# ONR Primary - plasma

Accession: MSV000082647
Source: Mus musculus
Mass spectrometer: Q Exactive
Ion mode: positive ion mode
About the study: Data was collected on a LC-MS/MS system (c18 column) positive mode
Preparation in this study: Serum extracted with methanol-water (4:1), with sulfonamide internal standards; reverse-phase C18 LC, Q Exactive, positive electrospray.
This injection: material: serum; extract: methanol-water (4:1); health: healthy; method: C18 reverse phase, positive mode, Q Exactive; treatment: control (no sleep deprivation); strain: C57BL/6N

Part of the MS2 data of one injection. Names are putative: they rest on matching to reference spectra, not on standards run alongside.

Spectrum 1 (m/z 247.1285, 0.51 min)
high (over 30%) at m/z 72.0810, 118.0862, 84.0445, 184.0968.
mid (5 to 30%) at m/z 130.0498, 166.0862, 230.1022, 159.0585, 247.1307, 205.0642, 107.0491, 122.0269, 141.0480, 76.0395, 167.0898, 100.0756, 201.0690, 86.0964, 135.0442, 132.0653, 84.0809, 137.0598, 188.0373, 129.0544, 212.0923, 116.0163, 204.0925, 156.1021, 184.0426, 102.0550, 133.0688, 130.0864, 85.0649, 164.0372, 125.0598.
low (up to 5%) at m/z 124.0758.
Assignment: Likely formula C10H18N2O5 ([M+H]+, ion C10H19N2O5+). Estimated probability 0.99.
Ranked candidates for C10H18N2O5 [M+H]+: 2-amino-5-[[(1S)-1-carboxybutyl]amino]-5-oxopentanoic acid, CCCC(NC(=O)CCC(N)C(=O)O)C(=O)O: 0.36; gamma-glutamylvaline, CC(C)C(NC(=O)CCC(N)C(=O)O)C(=O)O: 0.32; other: 0.32
Fragment ions: 72.0810 = C4H10N+; 76.0395 = C2H6NO2+; 84.0445 = C4H6NO+; 84.0809 = C5H10N+; 85.0649 = C5H9O+; 86.0964 = C5H12N+; 100.0756 = C5H10NO+; 102.0550 = C4H8NO2+; 107.0491 = C7H7O+; 118.0862 = C5H12NO2+; 124.0758 = C7H10NO+; 125.0598 = C7H9O2+; 129.0544 = C6H9O3+; 130.0498 = C5H8NO3+; 130.0864 = C6H12NO2+; 132.0653 = C5H10NO3+; 135.0442 = C8H7O2+; 137.0598 = C8H9O2+; 156.1021 = C8H14NO2+ loss of C2H5NO3; 166.0862 = C9H12NO2+ loss of CH7NO3; 184.0968 = C9H14NO3+ loss of CH5NO2; 212.0923 = C10H14NO4+ loss of H2O + NH3; 230.1022 = C10H16NO5+ loss of NH3; 247.1307 = precursor

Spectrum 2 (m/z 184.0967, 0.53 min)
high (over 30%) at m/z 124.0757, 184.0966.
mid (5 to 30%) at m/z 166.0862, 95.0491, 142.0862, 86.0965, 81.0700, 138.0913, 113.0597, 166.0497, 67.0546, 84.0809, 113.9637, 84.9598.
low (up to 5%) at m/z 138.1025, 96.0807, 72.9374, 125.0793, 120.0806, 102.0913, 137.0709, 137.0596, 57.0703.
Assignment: The ion is C9H14NO3+. This ion alone may not settle the call. Estimated probability 0.98.
Fragment ions: 67.0546 = C5H7+; 81.0700 = C6H9+; 84.0809 = C5H10N+; 86.0965 = C5H12N+ loss of C4H2O3; 95.0491 = C6H7O+ loss of C3H7NO2; 96.0807 = C6H10N+ loss of C3H4O3; 113.0597 = C6H9O2+ loss of C3H5NO; 124.0757 = C7H10NO+ loss of C2H4O2; 138.0913 = C8H12NO+ loss of CH2O2; 142.0862 = C7H12NO2+ loss of C2H2O; 166.0862 = C9H12NO2+ loss of H2O; 184.0966 = precursor

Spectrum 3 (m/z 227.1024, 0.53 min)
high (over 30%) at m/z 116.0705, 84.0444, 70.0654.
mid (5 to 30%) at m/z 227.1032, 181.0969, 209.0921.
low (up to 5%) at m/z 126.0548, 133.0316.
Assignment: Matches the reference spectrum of PyroGlu-Pro. Formula C10H14N2O4, ion [M+H]+, structure O=C1CCC(C(=O)N2CCCC2C(=O)O)N1.
Fragment ions: 70.0654 = C4H8N+ pyrrolinium (proline/pyrrolidine immonium); 84.0444 = C4H6NO+; 116.0705 = C5H10NO2+; 181.0969 = C9H13N2O2+ loss of CH2O2; 209.0921 = C10H13N2O3+ loss of H2O; 227.1032 = precursor

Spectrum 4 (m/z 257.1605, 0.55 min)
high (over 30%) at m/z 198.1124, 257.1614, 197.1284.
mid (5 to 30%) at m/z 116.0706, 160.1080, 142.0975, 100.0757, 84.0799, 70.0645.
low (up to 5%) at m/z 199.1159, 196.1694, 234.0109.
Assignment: Likely formula C11H20N4O3 ([M+H]+, ion C11H21N4O3+). Likely class: Carboxylic acids and derivatives. Estimated probability 0.96.
Ranked candidates for C11H20N4O3 [M+H]+: N=C(N)NCCCCC(=O)N1CCCC1C(=O)O (in silico): 0.20; other: 0.80
Fragment ions: 70.0645 = C4H8N+; 84.0799 = C5H10N+; 100.0757 = C5H10NO+; 116.0706 = C5H10NO2+; 142.0975 = C6H12N3O+; 160.1080 = C6H14N3O2+ loss of C5H7NO; 197.1284 = C10H17N2O2+ loss of CH4N2O; 198.1124 = C10H16NO3+ loss of CH5N3; 257.1614 = precursor

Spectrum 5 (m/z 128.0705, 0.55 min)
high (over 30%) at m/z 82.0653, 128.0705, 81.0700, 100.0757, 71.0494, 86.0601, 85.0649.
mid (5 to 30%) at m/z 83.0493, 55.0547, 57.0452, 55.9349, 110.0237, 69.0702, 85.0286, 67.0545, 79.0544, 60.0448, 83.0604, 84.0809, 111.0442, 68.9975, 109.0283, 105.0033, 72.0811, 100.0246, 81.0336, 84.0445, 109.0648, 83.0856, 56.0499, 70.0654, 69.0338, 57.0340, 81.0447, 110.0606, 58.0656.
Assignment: The ion is C6H10NO2+. Estimated probability 1.00.
Fragment ions: 55.0547 = C4H7+ loss of C2H3NO2; 56.0499 = C3H6N+ loss of C3H4O2; 57.0340 = C3H5O+ loss of C3H5NO; 58.0656 = C3H8N+ loss of C3H2O2; 60.0448 = C2H6NO+ loss of C4H4O; 67.0545 = C5H7+ loss of CH3NO2; 68.9975 = C3HO2+ loss of C3H9N; 69.0338 = C4H5O+ loss of C2H5NO; 69.0702 = C5H9+ loss of CHNO2; 70.0654 = C4H8N+ loss of C2H2O2; 71.0494 = C4H7O+ loss of C2H3NO; 72.0811 = C4H10N+ loss of C2O2; 81.0336 = C5H5O+ loss of CH5NO; 82.0653 = C5H8N+ loss of CH2O2; 83.0493 = C5H7O+ loss of CH3NO; 84.0445 = C4H6NO+ loss of C2H4O; 84.0809 = C5H10N+ loss of CO2; 85.0286 = C4H5O2+ loss of C2H5N; 85.0649 = C5H9O+ loss of HNCO; 86.0601 = C4H8NO+ loss of C2H2O; 100.0757 = C5H10NO+ loss of CO; 110.0606 = C6H8NO+ loss of H2O; 111.0442 = C6H7O2+ loss of NH3; 128.0705 = precursor

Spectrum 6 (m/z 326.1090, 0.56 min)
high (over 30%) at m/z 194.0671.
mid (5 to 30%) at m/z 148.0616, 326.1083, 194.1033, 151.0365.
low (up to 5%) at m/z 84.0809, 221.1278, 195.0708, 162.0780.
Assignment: Formula only (level 4): C12H15N5O6, [M+H]+.
Fragment ions: 84.0809 = C5H10N+; 148.0616 = C6H6N5+; 194.0671 = C7H8N5O2+; 194.1033 = C8H12N5O+; 326.1083 = precursor

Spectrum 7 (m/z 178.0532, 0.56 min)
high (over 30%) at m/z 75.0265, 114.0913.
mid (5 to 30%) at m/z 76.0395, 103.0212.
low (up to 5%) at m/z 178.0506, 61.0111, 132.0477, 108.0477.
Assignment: Likely formula C6H11NO3S ([M+H]+, ion C6H12NO3S+). Likely class: Carboxylic acids and derivatives. Estimated probability 0.98.
Ranked candidates for C6H11NO3S [M+H]+: 2-(3-methylsulfanylpropanoylamino)acetic acid, CSCCC(=O)NCC(=O)O (in silico): 0.20; other: 0.80
Fragment ions: 75.0265 = C3H7S+; 76.0395 = C2H6NO2+; 103.0212 = C4H7OS+ loss of C2H5NO2; 114.0913 = C6H12NO+ loss of O2S

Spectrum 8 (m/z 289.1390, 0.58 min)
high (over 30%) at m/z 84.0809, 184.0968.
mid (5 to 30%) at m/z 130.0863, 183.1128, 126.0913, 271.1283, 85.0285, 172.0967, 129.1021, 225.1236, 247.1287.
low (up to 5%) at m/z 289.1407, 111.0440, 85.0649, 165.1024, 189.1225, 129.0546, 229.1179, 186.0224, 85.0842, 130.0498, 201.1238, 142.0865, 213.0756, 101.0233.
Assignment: Likely formula C12H20N2O6 ([M+H]+, ion C12H21N2O6+). Likely class: Carboxylic acids and derivatives. Estimated probability 0.97.
Ranked candidates for C12H20N2O6 [M+H]+: CC(=O)NC(CCCCNC(=O)CCC(=O)O)C(=O)O (in silico): 0.17; 6-acetamido-2-(3-carboxypropanoylamino)hexanoic acid, CC(=O)NCCCCC(NC(=O)CCC(=O)O)C(=O)O (in silico): 0.04; other: 0.79
Fragment ions: 84.0809 = C5H10N+; 85.0285 = C4H5O2+; 85.0649 = C5H9O+; 111.0440 = C6H7O2+; 126.0913 = C7H12NO+; 129.1021 = C6H13N2O+; 130.0863 = C6H12NO2+; 165.1024 = C9H13N2O+; 172.0967 = C8H14NO3+; 183.1128 = C9H15N2O2+; 184.0968 = C9H14NO3+; 225.1236 = C11H17N2O3+ loss of CH2O2 + H2O; 247.1287 = C10H19N2O5+ loss of C2H2O; 271.1283 = C12H19N2O5+ loss of H2O; 289.1407 = precursor
